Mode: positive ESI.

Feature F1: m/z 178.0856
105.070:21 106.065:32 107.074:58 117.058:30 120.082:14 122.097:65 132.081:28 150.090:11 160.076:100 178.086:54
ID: Ion C10H12NO2+, likely [M+H]+ of C10H11NO2; structure open. Retention 29 s.
Peaks: 178.086 = precursor; 160.076 = C10H10NO+ (loss of H2O); 132.081 = C9H10N+ (loss of CH2O2); 122.097 = C8H12N+ (loss of C2O2); 117.058 = C8H7N+•; 107.074 = C7H9N+•; 106.065 = C7H8N+ (loss of C3H4O2); 105.070 = C8H9+ (loss of C2H3NO2)

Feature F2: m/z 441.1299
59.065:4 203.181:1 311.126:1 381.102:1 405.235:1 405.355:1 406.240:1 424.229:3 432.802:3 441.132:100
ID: No confident match or formula. Retention 30 s.

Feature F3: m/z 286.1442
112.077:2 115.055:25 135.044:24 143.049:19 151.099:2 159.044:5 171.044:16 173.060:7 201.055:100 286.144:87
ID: Piperine, C17H19NO3, [M+H]+, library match (level 2). SMILES O=C(C=CC=Cc1ccc2c(c1)OCO2)N1CCCCC1. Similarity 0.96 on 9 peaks. Retention 32 s.
Peaks: 286.144 = precursor; 201.055 = C12H9O3+ from *C(=O)C=CC=Cc1ccc2c(c1)OCO2; 173.060 = C11H9O2+ from *C=CC=Cc1ccc2c(c1)OCO2; 171.044 = C11H7O2+ (loss of C6H13NO); 159.044 = C10H7O2+ (loss of C7H13NO); 143.049 = C10H7O+ (loss of C7H13NO2); 135.044 = C8H7O2+ (loss of C9H13NO); 115.055 = C9H7+ (loss of C8H13NO3); 112.077 = C6H10NO+ from *C(=O)N1CCCCC1

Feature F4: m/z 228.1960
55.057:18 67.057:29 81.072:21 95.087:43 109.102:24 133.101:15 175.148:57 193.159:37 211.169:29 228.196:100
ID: The ion is C13H26NO2+. Retention 34 s.
Peaks: 228.196 = precursor; 211.169 = C13H23O2+ (loss of NH3); 193.159 = C13H21O+ (loss of H2O + NH3); 175.148 = C13H19+ (loss of 2 H2O + NH3); 133.101 = C10H13+ (loss of C3H13NO2); 109.102 = C8H13+ (loss of C5H13NO2); 95.087 = C7H11+ (loss of C6H15NO2)

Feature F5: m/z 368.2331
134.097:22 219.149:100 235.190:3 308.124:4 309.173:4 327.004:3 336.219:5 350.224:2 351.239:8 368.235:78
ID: Best ion formula, uncertain: C22H30N3O2+. Retention 34 s.
Peaks: 368.235 = precursor; 219.149 = C13H19N2O+ (loss of C9H11NO); 134.097 = C9H12N+

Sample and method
Species: Homo sapiens
This injection: method: QTOF positive mode; material: white subcutaneous adipose tissue
Dataset: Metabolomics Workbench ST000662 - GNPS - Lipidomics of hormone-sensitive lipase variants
